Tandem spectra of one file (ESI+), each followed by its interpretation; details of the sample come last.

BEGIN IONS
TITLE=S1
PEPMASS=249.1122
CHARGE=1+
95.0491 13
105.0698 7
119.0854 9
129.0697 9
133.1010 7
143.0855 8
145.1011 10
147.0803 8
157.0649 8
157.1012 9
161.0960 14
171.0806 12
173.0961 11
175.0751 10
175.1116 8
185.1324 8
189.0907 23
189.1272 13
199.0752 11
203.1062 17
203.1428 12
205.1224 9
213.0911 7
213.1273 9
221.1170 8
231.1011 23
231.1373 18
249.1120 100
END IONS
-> Ion formula C14H17O4+; adduct and structure open. Retention 6.4 min.
Assigned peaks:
- 95.0491: C6H7O+
- 105.0698: C8H9+
- 119.0854: C9H11+
- 129.0697: C10H9+
- 133.1010: C10H13+
- 143.0855: C11H11+
- 145.1011: C11H13+
- 147.0803: C10H11O+
- 157.0649: C11H9O+ (loss of C3H8O3)
- 157.1012: C12H13+ (loss of C2H4O4)
- 161.0960: C11H13O+ (loss of C3H4O3)
- 171.0806: C12H11O+ (loss of C2H6O3)
- 173.0961: C12H13O+ (loss of C2H4O3)
- 175.0751: C11H11O2+ (loss of C3H6O2)
- 175.1116: C12H15O+ (loss of C2H2O3)
- 189.0907: C12H13O2+ (loss of C2H4O2)
- 199.0752: C13H11O2+ (loss of CH6O2)
- 203.1062: C13H15O2+ (loss of CH2O2)
- 205.1224: C13H17O2+ (loss of CO2)
- 213.0911: C14H13O2+ (loss of 2 H2O)
- 221.1170: C13H17O3+ (loss of CO)
- 231.1011: C14H15O3+ (loss of H2O)
- 249.1120: precursor

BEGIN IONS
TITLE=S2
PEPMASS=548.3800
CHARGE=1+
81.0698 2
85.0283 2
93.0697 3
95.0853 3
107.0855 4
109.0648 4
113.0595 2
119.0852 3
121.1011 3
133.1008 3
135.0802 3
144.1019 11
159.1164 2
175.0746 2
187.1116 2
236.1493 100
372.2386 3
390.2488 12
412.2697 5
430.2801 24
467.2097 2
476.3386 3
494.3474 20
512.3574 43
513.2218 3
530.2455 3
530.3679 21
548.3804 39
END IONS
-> C28H54NO9+; most likely C28H53NO9 as [M+H]+. No structure assigned. Retention 6.4 min.
Assigned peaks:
- 144.1019: C7H14NO2+
- 236.1493: C10H22NO5+
- 390.2488: C19H36NO7+
- 430.2801: C22H40NO7+
- 494.3474: C28H48NO6+ (loss of 3 H2O)
- 512.3574: C28H50NO7+ (loss of 2 H2O)
- 530.3679: C28H52NO8+ (loss of H2O)
- 548.3804: precursor

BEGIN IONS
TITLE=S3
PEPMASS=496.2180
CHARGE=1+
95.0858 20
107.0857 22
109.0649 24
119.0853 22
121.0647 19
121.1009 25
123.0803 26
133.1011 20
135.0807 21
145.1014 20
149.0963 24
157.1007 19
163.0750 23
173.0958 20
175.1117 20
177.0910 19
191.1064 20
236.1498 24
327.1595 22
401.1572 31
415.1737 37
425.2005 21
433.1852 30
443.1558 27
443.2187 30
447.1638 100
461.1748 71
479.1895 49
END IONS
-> Ion formula C24H34NO10+; adduct and structure open. Retention 6.4 min.
Assigned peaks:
- 95.0858: C7H11+
- 107.0857: C8H11+
- 109.0649: C7H9O+
- 119.0853: C9H11+
- 121.0647: C8H9O+
- 123.0803: C8H11O+
- 133.1011: C10H13+
- 135.0807: C9H11O+
- 145.1014: C11H13+
- 149.0963: C10H13O+
- 157.1007: C12H13+
- 163.0750: C10H11O2+
- 173.0958: C12H13O+
- 175.1117: C12H15O+
- 177.0910: C11H13O2+
- 191.1064: C12H15O2+
- 236.1498: C10H22NO5+
- 327.1595: C20H23O4+
- 415.1737: C23H27O7+ (loss of CH7NO3)
- 433.1852: C23H29O8+ (loss of CH5NO2)
- 447.1638: C23H27O9+ (loss of CH7NO)
- 479.1895: C24H31O10+ (loss of NH3)

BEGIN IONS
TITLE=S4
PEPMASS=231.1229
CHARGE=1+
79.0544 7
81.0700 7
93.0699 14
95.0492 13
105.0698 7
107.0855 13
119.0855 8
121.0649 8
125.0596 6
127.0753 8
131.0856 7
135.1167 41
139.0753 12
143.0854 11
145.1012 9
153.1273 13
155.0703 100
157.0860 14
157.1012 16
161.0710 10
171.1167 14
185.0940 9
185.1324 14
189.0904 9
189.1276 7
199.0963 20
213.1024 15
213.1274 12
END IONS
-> Ion formula C11H19O5+; adduct and structure open. Another ion of the same compound would help confirm this. Retention 6.5 min.
Assigned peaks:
- 79.0544: C6H7+
- 81.0700: C6H9+
- 93.0699: C7H9+
- 95.0492: C6H7O+
- 105.0698: C8H9+
- 107.0855: C8H11+
- 119.0855: C9H11+
- 121.0649: C8H9O+
- 125.0596: C7H9O2+
- 127.0753: C7H11O2+
- 131.0856: C10H11+
- 135.1167: C10H15+ (loss of CH4O5)
- 139.0753: C8H11O2+ (loss of C3H8O3)
- 153.1273: C10H17O+ (loss of CH2O4)
- 155.0703: C8H11O3+ (loss of C3H8O2)
- 157.0860: C8H13O3+ (loss of C3H6O2)
- 199.0963: C10H15O4+ (loss of CH4O)

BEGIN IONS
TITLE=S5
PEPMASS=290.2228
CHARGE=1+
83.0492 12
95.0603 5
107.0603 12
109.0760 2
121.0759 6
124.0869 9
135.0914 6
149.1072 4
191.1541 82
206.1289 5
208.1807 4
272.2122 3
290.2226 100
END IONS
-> C17H28N3O+ fits the precursor and fragments; [M+H]+ of C17H27N3O. Structure not assigned. Retention 6.5 min.
Assigned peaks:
- 83.0492: C5H7O+
- 95.0603: C5H7N2+
- 107.0603: C6H7N2+
- 121.0759: C7H9N2+
- 124.0869: C6H10N3+
- 135.0914: C8H11N2+
- 149.1072: C9H13N2+
- 191.1541: C12H19N2+ (loss of C5H9NO)
- 206.1289: C11H16N3O+ (loss of C6H12)
- 208.1807: C12H22N3+ (loss of C5H6O)
- 290.2226: precursor

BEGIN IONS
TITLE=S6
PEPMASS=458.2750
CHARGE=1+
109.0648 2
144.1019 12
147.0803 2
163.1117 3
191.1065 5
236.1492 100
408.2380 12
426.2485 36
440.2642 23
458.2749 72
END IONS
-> Ion formula C23H40NO8+; adduct and structure open. Retention 6.5 min.
Assigned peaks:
- 144.1019: C7H14NO2+
- 191.1065: C12H15O2+
- 236.1492: C10H22NO5+
- 408.2380: C22H34NO6+ (loss of CH6O2)
- 426.2485: C22H36NO7+ (loss of CH4O)
- 440.2642: C23H38NO7+ (loss of H2O)
- 458.2749: precursor

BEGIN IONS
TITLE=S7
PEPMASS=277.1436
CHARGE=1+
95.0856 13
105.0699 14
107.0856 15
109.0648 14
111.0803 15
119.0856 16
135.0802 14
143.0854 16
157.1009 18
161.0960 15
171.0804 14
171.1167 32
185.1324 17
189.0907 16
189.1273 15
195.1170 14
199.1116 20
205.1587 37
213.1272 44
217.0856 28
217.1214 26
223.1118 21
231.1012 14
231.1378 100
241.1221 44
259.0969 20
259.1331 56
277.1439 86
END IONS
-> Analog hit: a known compound | CC(C(=O)O)=C1CCC2(C)CCC(=O)C(C)C2C1=O | [M+H]+ | delta +12.0000 | +C. Formula C16H20O4, [M+H]+. Treat the relationship as a lead only. Retention 6.6 min.
Assigned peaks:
- 95.0856: C7H11+
- 105.0699: C8H9+
- 107.0856: C8H11+
- 109.0648: C7H9O+
- 111.0803: C7H11O+
- 119.0856: C9H11+
- 135.0802: C9H11O+
- 143.0854: C11H11+
- 157.1009: C12H13+
- 161.0960: C11H13O+
- 171.0804: C12H11O+
- 171.1167: C13H15+
- 185.1324: C14H17+ (loss of C2H4O4)
- 189.0907: C12H13O2+ (loss of C4H8O2)
- 189.1273: C13H17O+ (loss of C3H4O3)
- 195.1170: C15H15+ (loss of CH6O4)
- 213.1272: C15H17O+ (loss of CH2O2 + H2O)
- 217.1214: C14H17O2+ (loss of C2H4O2)
- 231.1378: C15H19O2+ (loss of CH2O2)
- 241.1221: C16H17O2+ (loss of 2 H2O)
- 259.1331: C16H19O3+ (loss of H2O)
- 277.1439: precursor

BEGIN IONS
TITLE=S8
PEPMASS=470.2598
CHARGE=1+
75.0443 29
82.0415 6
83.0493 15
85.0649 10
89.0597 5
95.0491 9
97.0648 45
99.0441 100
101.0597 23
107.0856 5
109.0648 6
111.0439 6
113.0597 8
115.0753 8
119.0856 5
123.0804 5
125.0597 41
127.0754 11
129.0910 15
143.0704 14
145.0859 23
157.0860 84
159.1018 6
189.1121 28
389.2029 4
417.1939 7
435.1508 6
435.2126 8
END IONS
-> C20H40NO11+; most likely C20H36O11 as [M+NH4]+. No structure assigned. Retention 6.7 min.
Assigned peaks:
- 75.0443: C3H7O2+
- 83.0493: C5H7O+
- 85.0649: C5H9O+
- 89.0597: C4H9O2+
- 95.0491: C6H7O+
- 97.0648: C6H9O+
- 99.0441: C5H7O2+
- 101.0597: C5H9O2+
- 107.0856: C8H11+
- 109.0648: C7H9O+
- 111.0439: C6H7O2+
- 113.0597: C6H9O2+
- 115.0753: C6H11O2+
- 119.0856: C9H11+
- 123.0804: C8H11O+
- 125.0597: C7H9O2+
- 127.0754: C7H11O2+
- 129.0910: C7H13O2+
- 143.0704: C7H11O3+
- 145.0859: C7H13O3+
- 157.0860: C8H13O3+
- 159.1018: C8H15O3+
- 189.1121: C9H17O4+
Ranked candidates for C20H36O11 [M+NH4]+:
- COC1OC(C)C(OC)C(C)(OC2OC(CO)C(OC)C(OC)C2OC(C)=O)C1OC, p=10%
- not listed, p=90%

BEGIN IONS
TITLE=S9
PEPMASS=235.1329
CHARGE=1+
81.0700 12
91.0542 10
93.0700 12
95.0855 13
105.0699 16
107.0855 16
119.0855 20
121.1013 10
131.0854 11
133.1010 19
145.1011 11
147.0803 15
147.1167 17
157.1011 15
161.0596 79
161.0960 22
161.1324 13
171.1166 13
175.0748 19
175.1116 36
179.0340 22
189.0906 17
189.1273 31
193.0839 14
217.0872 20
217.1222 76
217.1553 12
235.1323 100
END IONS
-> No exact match. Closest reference: parthenolide, C=C1C(=O)OC2C1CCC(C)=CCCC1(C)OC21 ([M+H]+ 249.1485), shifted by -14.0157 (-CH2). So [M+H]+ of C14H18O3. The link is tentative. Retention 6.7 min.
Assigned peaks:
- 81.0700: C6H9+
- 91.0542: C7H7+
- 93.0700: C7H9+
- 95.0855: C7H11+
- 105.0699: C8H9+
- 107.0855: C8H11+
- 119.0855: C9H11+
- 131.0854: C10H11+
- 133.1010: C10H13+
- 145.1011: C11H13+ (loss of C3H6O3)
- 147.0803: C10H11O+ (loss of C4H8O2)
- 147.1167: C11H15+ (loss of C3H4O3)
- 157.1011: C12H13+ (loss of C2H6O3)
- 161.0596: C10H9O2+ (loss of C4H10O)
- 161.0960: C11H13O+ (loss of C3H6O2)
- 161.1324: C12H17+ (loss of C2H2O3)
- 171.1166: C13H15+ (loss of CH2O2 + H2O)
- 175.0748: C11H11O2+ (loss of C3H8O)
- 175.1116: C12H15O+ (loss of C2H4O2)
- 189.0906: C12H13O2+ (loss of C2H6O)
- 189.1273: C13H17O+ (loss of CH2O2)
- 217.1222: C14H17O2+ (loss of H2O)
- 235.1323: precursor

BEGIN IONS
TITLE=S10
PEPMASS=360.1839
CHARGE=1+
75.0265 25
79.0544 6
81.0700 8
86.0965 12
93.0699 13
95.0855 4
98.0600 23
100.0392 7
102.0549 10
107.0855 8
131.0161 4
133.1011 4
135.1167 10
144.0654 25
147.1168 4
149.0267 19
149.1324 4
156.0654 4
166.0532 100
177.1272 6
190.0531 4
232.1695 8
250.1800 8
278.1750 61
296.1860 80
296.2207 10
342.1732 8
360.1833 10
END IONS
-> Ion formula C17H30NO5S+; adduct and structure open. Likely class: Carboxylic acids and derivatives. Retention 6.7 min.
Assigned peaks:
- 75.0265: C3H7S+
- 79.0544: C6H7+
- 81.0700: C6H9+
- 86.0965: C5H12N+
- 93.0699: C7H9+
- 95.0855: C7H11+
- 98.0600: C5H8NO+
- 100.0392: C4H6NO2+
- 102.0549: C4H8NO2+
- 107.0855: C8H11+
- 131.0161: C5H7O2S+
- 135.1167: C10H15+
- 144.0654: C6H10NO3+
- 149.0267: C5H9O3S+
- 149.1324: C11H17+
- 156.0654: C7H10NO3+
- 166.0532: C5H12NO3S+
- 177.1272: C12H17O+
- 190.0531: C7H12NO3S+
- 232.1695: C15H22NO+
- 250.1800: C15H24NO2+
- 278.1750: C16H24NO3+ (loss of CH6O2S)
- 296.1860: C16H26NO4+ (loss of CH4OS)
- 342.1732: C17H28NO4S+ (loss of H2O)
- 360.1833: precursor
Ranked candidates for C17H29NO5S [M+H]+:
- CCC=CCC1C(O)CCC1CC(=O)NC(CCS(C)=O)C(=O)O (in silico), p=13%
- not listed, p=87%

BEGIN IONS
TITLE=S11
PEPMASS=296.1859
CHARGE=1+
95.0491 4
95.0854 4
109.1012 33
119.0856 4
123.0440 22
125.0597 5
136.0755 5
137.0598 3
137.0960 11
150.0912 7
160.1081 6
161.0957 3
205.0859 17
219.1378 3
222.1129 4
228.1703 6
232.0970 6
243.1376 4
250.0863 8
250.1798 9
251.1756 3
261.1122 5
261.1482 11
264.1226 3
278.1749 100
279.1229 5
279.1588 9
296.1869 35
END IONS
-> Ion formula C16H26NO4+; adduct and structure open. Retention 6.8 min.
Assigned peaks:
- 95.0854: C7H11+
- 109.1012: C8H13+
- 119.0856: C9H11+
- 123.0440: C7H7O2+
- 125.0597: C7H9O2+
- 137.0960: C9H13O+
- 150.0912: C9H12NO+
- 222.1129: C12H16NO3+ (loss of C4H10O)
- 250.1798: C15H24NO2+ (loss of CH2O2)
- 261.1482: C16H21O3+ (loss of H2O + NH3)
- 278.1749: C16H24NO3+ (loss of H2O)
- 279.1588: C16H23O4+ (loss of NH3)
- 296.1869: precursor

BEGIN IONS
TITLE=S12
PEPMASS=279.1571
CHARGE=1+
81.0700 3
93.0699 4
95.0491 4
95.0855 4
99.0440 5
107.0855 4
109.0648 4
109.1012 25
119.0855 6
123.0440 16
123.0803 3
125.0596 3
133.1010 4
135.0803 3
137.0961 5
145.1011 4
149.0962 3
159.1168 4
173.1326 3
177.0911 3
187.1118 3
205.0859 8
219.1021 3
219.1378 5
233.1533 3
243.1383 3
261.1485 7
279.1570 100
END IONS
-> Ion formula C14H24NaO4+; adduct and structure open. Another ion of the same compound would help confirm this. Retention 6.8 min.
Assigned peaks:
- 81.0700: C6H9+
- 93.0699: C7H9+
- 95.0491: C6H7O+
- 95.0855: C7H11+
- 99.0440: C5H7O2+
- 107.0855: C8H11+
- 109.0648: C7H9O+
- 109.1012: C8H13+
- 119.0855: C9H11+
- 123.0440: C7H7O2+
- 123.0803: C8H11O+
- 125.0596: C7H9O2+
- 133.1010: C10H13+
- 135.0803: C9H11O+
- 137.0961: C9H13O+
- 145.1011: C11H13+
- 149.0962: C10H13O+
- 159.1168: C12H15+
- 173.1326: C13H17+
- 177.0911: C11H13O2+
- 187.1118: C13H15O+ (loss of CH9NaO3)
- 219.1378: C14H19O2+ (loss of H5NaO2)
- 279.1570: precursor

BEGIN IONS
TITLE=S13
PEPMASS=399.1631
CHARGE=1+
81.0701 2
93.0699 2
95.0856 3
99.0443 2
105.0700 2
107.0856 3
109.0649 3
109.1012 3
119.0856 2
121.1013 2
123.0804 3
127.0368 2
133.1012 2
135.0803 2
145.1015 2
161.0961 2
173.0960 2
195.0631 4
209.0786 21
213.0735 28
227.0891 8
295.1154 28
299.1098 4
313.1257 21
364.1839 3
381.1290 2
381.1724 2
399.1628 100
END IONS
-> C17H28NaO9+; most likely C17H28O9 as [M+Na]+. No structure assigned. Likely class: Carboxylic acids and derivatives. Retention 6.9 min.
Assigned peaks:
- 81.0701: C6H9+
- 93.0699: C7H9+
- 95.0856: C7H11+
- 99.0443: C5H7O2+
- 105.0700: C8H9+
- 107.0856: C8H11+
- 109.0649: C7H9O+
- 109.1012: C8H13+
- 119.0856: C9H11+
- 123.0804: C8H11O+
- 127.0368: C4H8NaO3+
- 133.1012: C10H13+
- 135.0803: C9H11O+
- 145.1015: C11H13+
- 161.0961: C11H13O+
- 173.0960: C12H13O+
- 195.0631: C8H12NaO4+
- 209.0786: C9H14NaO4+
- 213.0735: C8H14NaO5+
- 227.0891: C9H16NaO5+
- 295.1154: C13H20NaO6+
- 299.1098: C12H20NaO7+
- 313.1257: C13H22NaO7+ (loss of C4H6O2)
- 399.1628: precursor
Ranked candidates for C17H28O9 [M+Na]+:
- COC(=O)CC(C)OC(=O)CC(C)OC(=O)CC(C)OC(=O)CC(C)O (in silico), p=20%
- not listed, p=80%

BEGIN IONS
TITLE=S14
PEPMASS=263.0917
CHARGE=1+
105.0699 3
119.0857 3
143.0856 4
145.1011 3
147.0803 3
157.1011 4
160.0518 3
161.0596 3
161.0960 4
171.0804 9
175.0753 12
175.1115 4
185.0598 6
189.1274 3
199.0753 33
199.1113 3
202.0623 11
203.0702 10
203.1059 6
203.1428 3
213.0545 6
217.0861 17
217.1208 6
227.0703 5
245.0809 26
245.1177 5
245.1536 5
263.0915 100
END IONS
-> Ion formula C14H15O5+; adduct and structure open. Retention 7.0 min.
Assigned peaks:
- 105.0699: C8H9+
- 119.0857: C9H11+
- 143.0856: C11H11+
- 145.1011: C11H13+
- 147.0803: C10H11O+
- 157.1011: C12H13+
- 160.0518: C10H8O2+•
- 161.0596: C10H9O2+
- 161.0960: C11H13O+
- 171.0804: C12H11O+ (loss of C2H4O4)
- 175.0753: C11H11O2+ (loss of C3H4O3)
- 175.1115: C12H15O+ (loss of C2O4)
- 185.0598: C12H9O2+ (loss of C2H6O3)
- 199.0753: C13H11O2+ (loss of CH2O2 + H2O)
- 202.0623: C12H10O3+•
- 203.0702: C12H11O3+ (loss of C2H4O2)
- 213.0545: C13H9O3+ (loss of CH6O2)
- 217.0861: C13H13O3+ (loss of CH2O2)
- 227.0703: C14H11O3+ (loss of 2 H2O)
- 245.0809: C14H13O4+ (loss of H2O)
- 263.0915: precursor

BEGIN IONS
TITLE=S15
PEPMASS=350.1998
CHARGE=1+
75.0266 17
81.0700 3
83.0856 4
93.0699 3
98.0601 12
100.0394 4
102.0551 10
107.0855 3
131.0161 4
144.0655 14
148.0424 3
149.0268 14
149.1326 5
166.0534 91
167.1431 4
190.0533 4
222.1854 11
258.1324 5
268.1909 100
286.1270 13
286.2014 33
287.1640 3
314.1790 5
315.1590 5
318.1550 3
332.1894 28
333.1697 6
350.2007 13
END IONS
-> C16H32NO5S+; most likely C16H31NO5S as [M+H]+. No structure assigned. Retention 7.0 min.
Assigned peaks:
- 75.0266: C3H7S+
- 83.0856: C6H11+
- 98.0601: C5H8NO+
- 102.0551: C4H8NO2+
- 131.0161: C5H7O2S+
- 144.0655: C6H10NO3+
- 149.0268: C5H9O3S+
- 149.1326: C11H17+
- 166.0534: C5H12NO3S+
- 222.1854: C14H24NO+
- 268.1909: C15H26NO3+ (loss of CH6O2S)
- 286.2014: C15H28NO4+ (loss of CH4OS)
- 314.1790: C16H28NO3S+ (loss of 2 H2O)
- 332.1894: C16H30NO4S+ (loss of H2O)
- 350.2007: precursor
Ranked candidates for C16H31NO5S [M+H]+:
- CCCCCCCCC(O)CC(=O)NC(CCS(C)=O)C(=O)O (in silico), p=16%
- not listed, p=84%

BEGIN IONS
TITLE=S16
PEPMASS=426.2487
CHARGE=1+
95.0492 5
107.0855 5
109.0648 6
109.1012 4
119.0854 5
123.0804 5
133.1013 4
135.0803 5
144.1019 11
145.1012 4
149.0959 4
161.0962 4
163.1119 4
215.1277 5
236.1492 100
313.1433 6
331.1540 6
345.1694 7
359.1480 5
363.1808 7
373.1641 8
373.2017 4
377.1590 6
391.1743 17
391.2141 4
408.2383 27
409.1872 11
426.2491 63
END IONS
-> Best ion formula, uncertain: C22H36NO7+. Retention 7.0 min.
Assigned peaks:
- 95.0492: C6H7O+
- 107.0855: C8H11+
- 109.0648: C7H9O+
- 109.1012: C8H13+
- 119.0854: C9H11+
- 123.0804: C8H11O+
- 133.1013: C10H13+
- 135.0803: C9H11O+
- 144.1019: C7H14NO2+
- 145.1012: C11H13+
- 149.0959: C10H13O+
- 163.1119: C11H15O+
- 215.1277: C11H19O4+
- 236.1492: C10H22NO5+
- 313.1433: C19H21O4+
- 331.1540: C19H23O5+ (loss of C3H13NO2)
- 345.1694: C20H25O5+ (loss of C2H11NO2)
- 363.1808: C20H27O6+ (loss of C2H9NO)
- 373.2017: C22H29O5+ (loss of 2 H2O + NH3)
- 408.2383: C22H34NO6+ (loss of H2O)
- 426.2491: precursor

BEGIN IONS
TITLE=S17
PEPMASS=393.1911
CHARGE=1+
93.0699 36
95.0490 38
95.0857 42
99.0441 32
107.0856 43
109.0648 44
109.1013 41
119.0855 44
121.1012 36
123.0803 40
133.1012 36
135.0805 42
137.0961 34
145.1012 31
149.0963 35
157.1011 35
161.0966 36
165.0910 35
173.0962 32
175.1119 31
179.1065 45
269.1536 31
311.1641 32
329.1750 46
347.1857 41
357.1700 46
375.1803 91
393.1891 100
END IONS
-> C21H29O7+; most likely C21H28O7 as [M+H]+. No structure assigned. Retention 7.1 min.
Assigned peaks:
- 93.0699: C7H9+
- 95.0490: C6H7O+
- 95.0857: C7H11+
- 99.0441: C5H7O2+
- 107.0856: C8H11+
- 109.0648: C7H9O+
- 109.1013: C8H13+
- 119.0855: C9H11+
- 123.0803: C8H11O+
- 133.1012: C10H13+
- 135.0805: C9H11O+
- 137.0961: C9H13O+
- 145.1012: C11H13+
- 149.0963: C10H13O+
- 157.1011: C12H13+
- 161.0966: C11H13O+
- 165.0910: C10H13O2+
- 173.0962: C12H13O+
- 175.1119: C12H15O+
- 179.1065: C11H15O2+
- 269.1536: C18H21O2+
- 311.1641: C20H23O3+ (loss of CH6O4)
- 329.1750: C20H25O4+ (loss of CH2O2 + H2O)
- 347.1857: C20H27O5+ (loss of CH2O2)
- 357.1700: C21H25O5+ (loss of 2 H2O)
- 375.1803: C21H27O6+ (loss of H2O)
- 393.1891: precursor
Ranked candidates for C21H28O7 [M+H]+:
- Picrasin G, COC1=C(C)C2(O)CC(=O)OC3CC4C(C)CC(O)C(=O)C4(C)C(C1=O)C32C, p=6%
- Nothospondin, COC1=C(C)C2CC(=O)OC3CC4C(C)C(O)C(O)C(=O)C4(C)C(C1=O)C32C, p=4%
- not listed, p=90%

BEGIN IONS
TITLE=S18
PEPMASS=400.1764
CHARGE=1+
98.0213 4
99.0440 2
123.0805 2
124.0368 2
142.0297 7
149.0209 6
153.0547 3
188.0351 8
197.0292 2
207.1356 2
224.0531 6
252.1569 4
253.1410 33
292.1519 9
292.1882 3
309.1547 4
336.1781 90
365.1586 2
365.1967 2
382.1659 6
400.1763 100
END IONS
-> C17H31NNaO6S+; most likely C17H31NO6S as [M+Na]+. No structure assigned. Likely class: Carboxylic acids and derivatives. Retention 7.1 min.
Assigned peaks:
- 98.0213: C2H5NNaO2+
- 142.0297: C4H9NNaOS+
- 149.0209: C6H6NaO3+
- 224.0531: C8H11NNaO5+
- 252.1569: C12H23NNaO3+
- 253.1410: C12H22NaO4+
- 292.1519: C14H23NNaO4+
- 336.1781: C16H27NNaO5+ (loss of CH4OS)
- 382.1659: C17H29NNaO5S+ (loss of H2O)
- 400.1763: precursor

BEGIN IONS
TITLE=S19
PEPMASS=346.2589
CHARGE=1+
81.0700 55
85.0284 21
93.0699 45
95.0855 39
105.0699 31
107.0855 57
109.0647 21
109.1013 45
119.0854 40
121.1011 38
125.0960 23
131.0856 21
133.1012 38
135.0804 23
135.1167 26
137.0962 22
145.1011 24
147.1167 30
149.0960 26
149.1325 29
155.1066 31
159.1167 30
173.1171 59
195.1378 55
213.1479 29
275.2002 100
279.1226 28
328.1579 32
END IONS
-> C18H36NO5+; most likely C18H32O5 as [M+NH4]+. No structure assigned. Likely class: Fatty Acyls. Retention 7.1 min.
Assigned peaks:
- 81.0700: C6H9+
- 85.0284: C4H5O2+
- 93.0699: C7H9+
- 95.0855: C7H11+
- 105.0699: C8H9+
- 107.0855: C8H11+
- 109.0647: C7H9O+
- 109.1013: C8H13+
- 119.0854: C9H11+
- 125.0960: C8H13O+
- 131.0856: C10H11+
- 133.1012: C10H13+
- 135.0804: C9H11O+
- 135.1167: C10H15+
- 137.0962: C9H13O+
- 145.1011: C11H13+
- 147.1167: C11H15+
- 149.0960: C10H13O+
- 149.1325: C11H17+
- 155.1066: C9H15O2+
- 159.1167: C12H15+
- 173.1171: C9H17O3+
- 213.1479: C12H21O3+
- 275.2002: C18H27O2+ (loss of H9NO3)

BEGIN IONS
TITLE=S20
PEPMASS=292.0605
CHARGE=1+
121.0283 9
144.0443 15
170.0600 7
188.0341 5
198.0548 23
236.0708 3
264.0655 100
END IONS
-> Ion formula C17H10NO4+; adduct and structure open. Retention 7.2 min.
Assigned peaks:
- 121.0283: C7H5O2+
- 144.0443: C9H6NO+
- 188.0341: C10H6NO3+
- 264.0655: C16H10NO3+ (loss of CO)

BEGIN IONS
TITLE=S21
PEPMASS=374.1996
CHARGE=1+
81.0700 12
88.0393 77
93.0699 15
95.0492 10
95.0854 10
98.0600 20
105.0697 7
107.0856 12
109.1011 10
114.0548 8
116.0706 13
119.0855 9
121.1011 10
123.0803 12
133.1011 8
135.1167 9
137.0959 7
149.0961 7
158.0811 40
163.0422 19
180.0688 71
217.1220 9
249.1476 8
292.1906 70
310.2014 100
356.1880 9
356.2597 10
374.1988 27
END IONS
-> Best ion formula, uncertain: C18H32NO5S+. Retention 7.5 min.
Assigned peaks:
- 81.0700: C6H9+
- 88.0393: C3H6NO2+
- 93.0699: C7H9+
- 95.0492: C6H7O+
- 95.0854: C7H11+
- 98.0600: C5H8NO+
- 105.0697: C8H9+
- 107.0856: C8H11+
- 109.1011: C8H13+
- 114.0548: C5H8NO2+
- 116.0706: C5H10NO2+
- 119.0855: C9H11+
- 123.0803: C8H11O+
- 133.1011: C10H13+
- 135.1167: C10H15+
- 137.0959: C9H13O+
- 149.0961: C10H13O+
- 158.0811: C7H12NO3+
- 163.0422: C6H11O3S+
- 180.0688: C6H14NO3S+
- 249.1476: C15H21O3+
- 292.1906: C17H26NO3+ (loss of CH6O2S)
- 310.2014: C17H28NO4+ (loss of CH4OS)
- 356.1880: C18H30NO4S+ (loss of H2O)
- 374.1988: precursor

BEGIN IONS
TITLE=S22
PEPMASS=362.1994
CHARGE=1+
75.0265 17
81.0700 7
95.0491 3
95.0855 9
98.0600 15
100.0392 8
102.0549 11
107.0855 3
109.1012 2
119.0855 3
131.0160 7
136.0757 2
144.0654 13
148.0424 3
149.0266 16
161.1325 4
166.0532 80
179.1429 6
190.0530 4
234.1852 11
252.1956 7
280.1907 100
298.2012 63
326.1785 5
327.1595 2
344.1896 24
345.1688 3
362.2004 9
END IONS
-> Ion C17H32NO5S+; neutral C17H31NO5S, RDBE 3; structure open. Retention 7.5 min.
Assigned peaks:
- 75.0265: C3H7S+
- 81.0700: C6H9+
- 95.0855: C7H11+
- 98.0600: C5H8NO+
- 100.0392: C4H6NO2+
- 102.0549: C4H8NO2+
- 131.0160: C5H7O2S+
- 144.0654: C6H10NO3+
- 149.0266: C5H9O3S+
- 161.1325: C12H17+
- 166.0532: C5H12NO3S+
- 179.1429: C12H19O+
- 234.1852: C15H24NO+
- 252.1956: C15H26NO2+
- 280.1907: C16H26NO3+ (loss of CH6O2S)
- 298.2012: C16H28NO4+ (loss of CH4OS)
- 326.1785: C17H28NO3S+ (loss of 2 H2O)
- 344.1896: C17H30NO4S+ (loss of H2O)
- 362.2004: precursor

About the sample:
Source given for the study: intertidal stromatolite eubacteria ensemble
Mass spectrometer: Q Exactive
Preparation in this study: Water filtered, solid-phase extracted (PPL), eluted with methanol; reverse-phase C18 LC-MS on Q Exactive, positive electrospray.
Setting: stromatolite barrage pool
Method: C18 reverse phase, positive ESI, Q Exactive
Site: S2
Material: pool water (dissolved organic matter)
Project: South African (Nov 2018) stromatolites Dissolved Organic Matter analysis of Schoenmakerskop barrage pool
